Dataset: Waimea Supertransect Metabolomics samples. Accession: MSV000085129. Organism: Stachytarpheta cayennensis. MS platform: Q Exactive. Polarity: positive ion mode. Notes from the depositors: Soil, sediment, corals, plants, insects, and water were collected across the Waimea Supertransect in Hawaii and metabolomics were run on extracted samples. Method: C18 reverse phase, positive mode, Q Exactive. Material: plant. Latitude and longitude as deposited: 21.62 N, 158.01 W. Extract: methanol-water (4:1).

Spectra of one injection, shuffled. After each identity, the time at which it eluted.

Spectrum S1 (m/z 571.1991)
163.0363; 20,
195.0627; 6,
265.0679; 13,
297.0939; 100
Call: Composition C24H36NaO14+; not identified further. (p = 0.93). Retention 163 s.
Fragment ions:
163.0363 C7H8NaO3+
195.0627 C8H12NaO4+
265.0679 C11H14NaO6+
297.0939 C12H18NaO7+

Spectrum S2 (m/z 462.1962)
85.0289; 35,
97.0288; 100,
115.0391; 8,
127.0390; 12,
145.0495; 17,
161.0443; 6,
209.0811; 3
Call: C20H32NO11+; most likely C20H28O11 as [M+NH4]+. No structure assigned. Likely class: Organooxygen compounds. (p = 0.96). Retention 191 s.
Fragment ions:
85.0289 C4H5O2+
97.0288 C5H5O2+
115.0391 C5H7O3+
127.0390 C6H7O3+
145.0495 C6H9O4+
161.0443 C6H9O5+

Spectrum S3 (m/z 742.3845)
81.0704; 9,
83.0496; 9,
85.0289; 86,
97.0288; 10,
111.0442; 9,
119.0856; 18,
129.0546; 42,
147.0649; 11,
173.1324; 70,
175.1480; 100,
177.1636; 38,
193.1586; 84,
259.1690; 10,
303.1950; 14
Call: C33H60NO17+; most likely C33H56O17 as [M+NH4]+. No structure assigned. (p = 0.94). Retention 173 s.
Fragment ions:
81.0704 C6H9+
83.0496 C5H7O+
85.0289 C4H5O2+
97.0288 C5H5O2+
111.0442 C6H7O2+
119.0856 C9H11+
129.0546 C6H9O3+
147.0649 C6H11O4+
173.1324 C13H17+
175.1480 C13H19+
177.1636 C13H21+
193.1586 C13H21O+
259.1690 C17H23O2+
303.1950 C19H27O3+

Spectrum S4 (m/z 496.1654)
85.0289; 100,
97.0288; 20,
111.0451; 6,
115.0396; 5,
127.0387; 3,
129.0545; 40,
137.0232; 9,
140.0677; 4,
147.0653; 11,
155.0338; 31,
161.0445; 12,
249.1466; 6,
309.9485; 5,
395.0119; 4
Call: C19H30NO14+; most likely C19H26O14 as [M+NH4]+. No structure assigned. (p = 0.98). Retention 155 s.
Fragment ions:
85.0289 C4H5O2+
97.0288 C5H5O2+
111.0451 C6H7O2+
115.0396 C5H7O3+
129.0545 C6H9O3+
137.0232 C7H5O3+
147.0653 C6H11O4+
155.0338 C7H7O4+
161.0445 C6H9O5+

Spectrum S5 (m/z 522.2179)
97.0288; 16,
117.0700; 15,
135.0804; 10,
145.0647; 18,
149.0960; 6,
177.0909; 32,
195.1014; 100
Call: C22H36NO13+; most likely C22H32O13 as [M+NH4]+. No structure assigned. Likely class: Prenol lipids. (p = 0.98). Retention 195 s.
Fragment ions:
97.0288 C5H5O2+
117.0700 C9H9+
135.0804 C9H11O+
145.0647 C10H9O+
149.0960 C10H13O+
177.0909 C11H13O2+
195.1014 C11H15O3+

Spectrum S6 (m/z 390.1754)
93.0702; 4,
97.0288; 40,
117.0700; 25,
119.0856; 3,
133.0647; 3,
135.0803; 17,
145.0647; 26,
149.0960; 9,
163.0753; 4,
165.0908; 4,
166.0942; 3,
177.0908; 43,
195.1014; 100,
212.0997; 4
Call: C17H28NO9+; most likely C17H24O9 as [M+NH4]+. No structure assigned. (p = 0.99). Retention 199 s.
Fragment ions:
97.0288 C5H5O2+
117.0700 C9H9+
135.0803 C9H11O+
145.0647 C10H9O+
149.0960 C10H13O+
177.0908 C11H13O2+
195.1014 C11H15O3+ (loss of C6H13NO6)

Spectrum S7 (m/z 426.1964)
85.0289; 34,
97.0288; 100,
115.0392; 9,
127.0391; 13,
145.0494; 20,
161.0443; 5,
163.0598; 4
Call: C17H32NO11+; most likely C17H28O11 as [M+NH4]+. No structure assigned. (p = 0.97). Retention 172 s.
Fragment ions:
85.0289 C4H5O2+
97.0288 C5H5O2+
115.0392 C5H7O3+
127.0391 C6H7O3+
145.0494 C6H9O4+
161.0443 C6H9O5+
163.0598 C6H11O5+

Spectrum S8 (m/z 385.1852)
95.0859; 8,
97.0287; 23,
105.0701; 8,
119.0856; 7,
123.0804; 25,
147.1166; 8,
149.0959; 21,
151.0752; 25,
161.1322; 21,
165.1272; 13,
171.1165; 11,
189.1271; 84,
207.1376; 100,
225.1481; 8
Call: C19H29O8+; most likely C19H28O8 as [M+H]+. No structure assigned. (p = 0.75). Retention 200 s.
Fragment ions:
95.0859 C7H11+
97.0287 C5H5O2+
105.0701 C8H9+
119.0856 C9H11+
123.0804 C8H11O+
147.1166 C11H15+
149.0959 C10H13O+
151.0752 C9H11O2+
161.1322 C12H17+
165.1272 C11H17O+
171.1165 C13H15+
189.1271 C13H17O+ (loss of C6H12O7)
207.1376 C13H19O2+ (loss of C6H10O6)
225.1481 C13H21O3+ (loss of C6H8O5)

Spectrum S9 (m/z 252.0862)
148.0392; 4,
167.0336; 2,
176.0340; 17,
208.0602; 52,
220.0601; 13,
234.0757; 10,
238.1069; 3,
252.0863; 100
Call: Ion formula probably C12H14NO5+. (p = 0.77). Retention 170 s.
Fragment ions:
148.0392 C8H6NO2+ (loss of C4H8O3)
167.0336 C8H7O4+ (loss of C4H7NO)
176.0340 C9H6NO3+ (loss of C3H8O2)
208.0602 C10H10NO4+ (loss of C2H4O)
220.0601 C11H10NO4+ (loss of CH4O)
234.0757 C12H12NO4+ (loss of H2O)
252.0863 C12H14NO5+ precursor

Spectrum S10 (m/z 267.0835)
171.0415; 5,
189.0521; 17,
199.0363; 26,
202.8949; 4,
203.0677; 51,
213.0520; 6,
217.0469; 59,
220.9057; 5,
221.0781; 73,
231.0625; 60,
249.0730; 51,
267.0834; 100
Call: Composition C11H16NaO6+; not identified further. This ion alone may not settle the call. (p = 0.96). Retention 144 s.
Fragment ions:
189.0521 C9H10NaO3+ (loss of C2H6O3)
203.0677 C10H12NaO3+ (loss of CH2O2 + H2O)
221.0781 C10H14NaO4+ (loss of CH2O2)
249.0730 C11H14NaO5+ (loss of H2O)
267.0834 C11H16NaO6+ precursor

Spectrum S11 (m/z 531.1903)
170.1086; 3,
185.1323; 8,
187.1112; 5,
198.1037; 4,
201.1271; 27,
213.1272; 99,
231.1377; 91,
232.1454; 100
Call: C26H24FN8O4+ fits the precursor and fragments; [M+H]+ of C26H23FN8O4. Structure not assigned. Retention 184 s.
Fragment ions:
185.1323 C14H17+
201.1271 C14H17O+
213.1272 C15H17O+
231.1377 C15H19O2+

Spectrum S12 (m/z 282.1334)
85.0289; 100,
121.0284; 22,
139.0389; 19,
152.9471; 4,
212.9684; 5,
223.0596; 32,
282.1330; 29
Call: Composition C14H20NO5+; not identified further. Likely class: Benzene and substituted derivatives. (p = 0.94). Retention 86 s.
Fragment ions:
85.0289 C4H5O2+ (loss of C10H15NO3)
121.0284 C7H5O2+ (loss of C7H15NO3)
139.0389 C7H7O3+ (loss of C7H13NO2)
223.0596 C11H11O5+ (loss of C3H9N)
282.1330 C14H20NO5+ precursor

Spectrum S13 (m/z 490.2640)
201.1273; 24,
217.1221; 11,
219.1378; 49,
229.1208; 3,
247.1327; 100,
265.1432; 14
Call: Ion formula probably C23H40NO10+. (p = 0.75). Retention 79 s.
Fragment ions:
201.1273 C14H17O+
217.1221 C14H17O2+
219.1378 C14H19O2+
247.1327 C15H19O3+
265.1432 C15H21O4+

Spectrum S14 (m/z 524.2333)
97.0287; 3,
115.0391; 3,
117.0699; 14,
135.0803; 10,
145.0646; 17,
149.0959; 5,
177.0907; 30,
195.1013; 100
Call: C22H38NO13+; most likely C22H34O13 as [M+NH4]+. No structure assigned. (p = 0.99). Retention 188 s.
Fragment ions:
117.0699 C9H9+
135.0803 C9H11O+
145.0646 C10H9O+
149.0959 C10H13O+
177.0907 C11H13O2+
195.1013 C11H15O3+

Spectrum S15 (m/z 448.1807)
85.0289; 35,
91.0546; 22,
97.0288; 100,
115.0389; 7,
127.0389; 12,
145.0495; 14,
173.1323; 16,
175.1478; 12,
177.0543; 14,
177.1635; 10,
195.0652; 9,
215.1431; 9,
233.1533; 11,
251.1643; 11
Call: C19H30NO11+; most likely C19H26O11 as [M+NH4]+. No structure assigned. (p = 0.93). Retention 174 s.
Fragment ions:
85.0289 C4H5O2+
91.0546 C7H7+
97.0288 C5H5O2+
115.0389 C5H7O3+
127.0389 C6H7O3+
145.0495 C6H9O4+
173.1323 C13H17+
175.1478 C13H19+
177.0543 C10H9O3+
177.1635 C13H21+
195.0652 C10H11O4+
215.1431 C15H19O+
233.1533 C15H21O2+
251.1643 C15H23O3+ (loss of C4H7NO8)

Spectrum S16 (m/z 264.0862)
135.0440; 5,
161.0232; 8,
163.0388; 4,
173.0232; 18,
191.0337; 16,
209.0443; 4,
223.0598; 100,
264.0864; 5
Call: Composition C13H14NO5+; not identified further. This ion alone may not settle the call. (p = 0.98). Retention 196 s.
Fragment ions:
135.0440 C8H7O2+ (loss of C5H7NO3)
161.0232 C9H5O3+ (loss of C4H9NO2)
191.0337 C10H7O4+ (loss of C3H7NO)
209.0443 C10H9O5+ (loss of C3H5N)
223.0598 C11H11O5+ (loss of C2H3N)
264.0864 C13H14NO5+ precursor

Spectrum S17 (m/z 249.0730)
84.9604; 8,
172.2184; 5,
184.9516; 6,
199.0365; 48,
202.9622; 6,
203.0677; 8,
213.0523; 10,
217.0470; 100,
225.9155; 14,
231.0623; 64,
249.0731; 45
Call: C11H14NaO5+; most likely C11H14O5 as [M+Na]+. No structure assigned. (p = 0.98). Retention 143 s.
Fragment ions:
203.0677 C10H12NaO3+ (loss of CH2O2)
217.0470 C10H10NaO4+ (loss of CH4O)
231.0623 C11H12NaO4+ (loss of H2O)
249.0731 C11H14NaO5+ precursor
Candidates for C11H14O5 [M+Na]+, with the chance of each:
Genipin, COC(=O)C1=COC(O)C2C(CO)=CCC12 (37%)
something else (63%)

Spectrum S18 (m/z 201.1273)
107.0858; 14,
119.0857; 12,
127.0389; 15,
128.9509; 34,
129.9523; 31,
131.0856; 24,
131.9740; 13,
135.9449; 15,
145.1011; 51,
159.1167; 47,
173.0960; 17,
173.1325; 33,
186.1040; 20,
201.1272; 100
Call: Composition C14H17O+; not identified further. (p = 0.95). Retention 179 s.
Fragment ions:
107.0858 C8H11+ (loss of C6H6O)
119.0857 C9H11+ (loss of C5H6O)
131.0856 C10H11+ (loss of C4H6O)
145.1011 C11H13+ (loss of C3H4O)
159.1167 C12H15+ (loss of C2H2O)
173.0960 C12H13O+ (loss of C2H4)
173.1325 C13H17+ (loss of CO)
186.1040 C13H14O+•
201.1272 C14H17O+ precursor

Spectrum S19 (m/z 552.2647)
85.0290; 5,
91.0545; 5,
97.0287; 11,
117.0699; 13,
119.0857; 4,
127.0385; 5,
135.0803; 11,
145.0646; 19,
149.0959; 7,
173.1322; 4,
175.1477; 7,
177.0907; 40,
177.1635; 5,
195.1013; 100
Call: C24H42NO13+; most likely C24H38O13 as [M+NH4]+. No structure assigned. (p = 0.91). Retention 188 s.
Fragment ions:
85.0290 C4H5O2+
91.0545 C7H7+
97.0287 C5H5O2+
117.0699 C9H9+
127.0385 C6H7O3+
135.0803 C9H11O+
145.0646 C10H9O+
149.0959 C10H13O+
173.1322 C13H17+
175.1477 C13H19+
177.0907 C11H13O2+
177.1635 C13H21+
195.1013 C11H15O3+

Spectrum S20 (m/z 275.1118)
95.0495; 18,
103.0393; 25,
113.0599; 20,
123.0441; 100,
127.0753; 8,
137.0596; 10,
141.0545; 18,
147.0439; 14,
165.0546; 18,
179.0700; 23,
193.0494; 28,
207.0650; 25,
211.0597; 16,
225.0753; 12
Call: C12H19O7+; most likely C12H18O7 as [M+H]+. No structure assigned. (p = 0.98). Retention 152 s.
Fragment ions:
95.0495 C6H7O+ (loss of C6H12O6)
103.0393 C4H7O3+ (loss of C8H12O4)
113.0599 C6H9O2+ (loss of C6H10O5)
123.0441 C7H7O2+ (loss of C5H12O5)
127.0753 C7H11O2+ (loss of C5H8O5)
137.0596 C8H9O2+ (loss of C4H10O5)
141.0545 C7H9O3+ (loss of C5H10O4)
147.0439 C9H7O2+ (loss of C3H12O5)
165.0546 C9H9O3+ (loss of C3H10O4)
179.0700 C10H11O3+ (loss of C2H8O4)
193.0494 C10H9O4+ (loss of C2H10O3)
207.0650 C11H11O4+ (loss of CH8O3)
211.0597 C10H11O5+ (loss of C2H8O2)
225.0753 C11H13O5+ (loss of CH6O2)

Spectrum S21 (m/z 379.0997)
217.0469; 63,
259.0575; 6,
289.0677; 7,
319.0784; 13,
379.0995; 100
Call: C16H20NaO9+; most likely C16H20O9 as [M+Na]+. No structure assigned. (p = 0.97). Retention 162 s.
Fragment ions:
217.0469 C10H10NaO4+ (loss of C6H10O5)
259.0575 C12H12NaO5+ (loss of C4H8O4)
289.0677 C13H14NaO6+ (loss of C3H6O3)
319.0784 C14H16NaO7+ (loss of C2H4O2)
379.0995 C16H20NaO9+ precursor
Candidates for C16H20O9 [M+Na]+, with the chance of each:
Gentiopicroside, C=CC1C2=CCOC(=O)C2=COC1OC1OC(CO)C(O)C(O)C1O (13%)
CCC(=O)c1ccc(O)c(C(=O)OCC2OC(O)C(O)C(O)C2O)c1 (3%)
HY-N2723, COc1cc(C=CC(=O)OCC2OC(O)C(O)C(O)C2O)ccc1O (3%)
something else (81%)

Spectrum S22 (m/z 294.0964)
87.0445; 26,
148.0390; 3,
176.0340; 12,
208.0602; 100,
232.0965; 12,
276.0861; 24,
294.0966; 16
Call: C14H16NO6+; most likely C14H15NO6 as [M+H]+. No structure assigned. (p = 0.72). Retention 189 s.
Fragment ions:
87.0445 C4H7O2+
176.0340 C9H6NO3+ (loss of C5H10O3)
208.0602 C10H10NO4+ (loss of C4H6O2)
232.0965 C13H14NO3+ (loss of CH2O3)
276.0861 C14H14NO5+ (loss of H2O)
294.0966 C14H16NO6+ precursor

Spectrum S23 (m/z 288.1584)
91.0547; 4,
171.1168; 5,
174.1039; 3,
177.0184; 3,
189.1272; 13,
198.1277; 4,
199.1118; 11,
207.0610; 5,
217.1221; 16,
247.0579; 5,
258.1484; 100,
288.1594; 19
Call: Composition C17H22NO3+; not identified further. (p = 0.92). Retention 178 s.
Fragment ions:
91.0547 C7H7+ (loss of C10H15NO3)
171.1168 C13H15+ (loss of C4H7NO3)
189.1272 C13H17O+ (loss of C4H5NO2)
198.1277 C14H16N+ (loss of C3H6O3)
199.1118 C14H15O+ (loss of C3H7NO2)
217.1221 C14H17O2+ (loss of C3H5NO)
258.1484 C16H20NO2+ (loss of CH2O)
288.1594 C17H22NO3+ precursor

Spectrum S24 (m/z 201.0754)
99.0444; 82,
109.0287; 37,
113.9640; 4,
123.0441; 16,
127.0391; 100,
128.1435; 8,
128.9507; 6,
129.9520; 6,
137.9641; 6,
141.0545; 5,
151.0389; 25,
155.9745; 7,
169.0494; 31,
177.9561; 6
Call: C9H13O5+; most likely C9H12O5 as [M+H]+. No structure assigned. (p = 0.75). Retention 17 s.
Fragment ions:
99.0444 C5H7O2+ (loss of C4H6O3)
109.0287 C6H5O2+ (loss of C3H8O3)
123.0441 C7H7O2+ (loss of C2H6O3)
127.0391 C6H7O3+ (loss of C3H6O2)
141.0545 C7H9O3+ (loss of C2H4O2)
151.0389 C8H7O3+ (loss of CH6O2)
169.0494 C8H9O4+ (loss of CH4O)

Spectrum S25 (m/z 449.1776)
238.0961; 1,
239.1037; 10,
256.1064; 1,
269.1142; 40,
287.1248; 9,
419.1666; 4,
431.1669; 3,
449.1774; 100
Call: C21H30NaO9+; most likely C21H30O9 as [M+Na]+. No structure assigned. (p = 0.98). Retention 188 s.
Fragment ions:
239.1037 C14H16NaO2+
269.1142 C15H18NaO3+ (loss of C6H12O6)
287.1248 C15H20NaO4+ (loss of C6H10O5)
431.1669 C21H28NaO8+ (loss of H2O)
449.1774 C21H30NaO9+ precursor

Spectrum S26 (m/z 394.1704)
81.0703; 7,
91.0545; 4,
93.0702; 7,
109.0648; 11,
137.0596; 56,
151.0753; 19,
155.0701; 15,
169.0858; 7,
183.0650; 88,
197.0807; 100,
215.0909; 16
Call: C16H28NO10+; most likely C16H24O10 as [M+NH4]+. No structure assigned. (p = 0.98). Retention 166 s.
Fragment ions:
81.0703 C6H9+
91.0545 C7H7+
93.0702 C7H9+
109.0648 C7H9O+
137.0596 C8H9O2+
151.0753 C9H11O2+
155.0701 C8H11O3+
169.0858 C9H13O3+
183.0650 C9H11O4+
197.0807 C10H13O4+ (loss of C6H15NO6)
215.0909 C10H15O5+ (loss of C6H13NO5)
Candidates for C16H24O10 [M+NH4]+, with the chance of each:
COC(=O)C1C2CCC(O2)C1(C)C(=O)OC1OC(CO)C(O)C(O)C1O (13%)
something else (87%)

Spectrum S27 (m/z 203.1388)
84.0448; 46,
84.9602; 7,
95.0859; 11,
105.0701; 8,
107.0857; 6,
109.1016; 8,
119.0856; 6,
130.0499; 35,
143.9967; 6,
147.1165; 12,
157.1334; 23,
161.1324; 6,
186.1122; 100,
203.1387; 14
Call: C9H19N2O3+; most likely C9H18N2O3 as [M+H]+. No structure assigned. (p = 0.93). Retention 76 s.
Fragment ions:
84.0448 C4H6NO+ (loss of C5H13NO2)
95.0859 C7H11+ (loss of C2H8N2O3)
105.0701 C8H9+ (loss of CH10N2O3)
107.0857 C8H11+ (loss of CH8N2O3)
109.1016 C8H13+ (loss of CH6N2O3)
130.0499 C5H8NO3+ (loss of C4H11N)
157.1334 C8H17N2O+ (loss of CH2O2)
186.1122 C9H16NO3+ (loss of NH3)
203.1387 C9H19N2O3+ precursor

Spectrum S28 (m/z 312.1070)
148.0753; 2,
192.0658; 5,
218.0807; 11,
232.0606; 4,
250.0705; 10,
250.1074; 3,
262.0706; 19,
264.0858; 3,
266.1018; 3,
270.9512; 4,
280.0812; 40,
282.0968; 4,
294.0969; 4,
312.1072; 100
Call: Ion formula probably C14H18NO7+. (p = 0.75). Retention 52 s.
Fragment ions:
148.0753 C9H10NO+ (loss of C5H8O6)
192.0658 C10H10NO3+ (loss of C4H8O4)
218.0807 C12H12NO3+ (loss of C2H6O4)
232.0606 C12H10NO4+ (loss of C2H8O3)
250.0705 C12H12NO5+ (loss of C2H6O2)
250.1074 C13H16NO4+ (loss of CH2O3)
262.0706 C13H12NO5+ (loss of CH6O2)
266.1018 C13H16NO5+ (loss of CH2O2)
280.0812 C13H14NO6+ (loss of CH4O)
282.0968 C13H16NO6+ (loss of CH2O)
294.0969 C14H16NO6+ (loss of H2O)
312.1072 C14H18NO7+ precursor
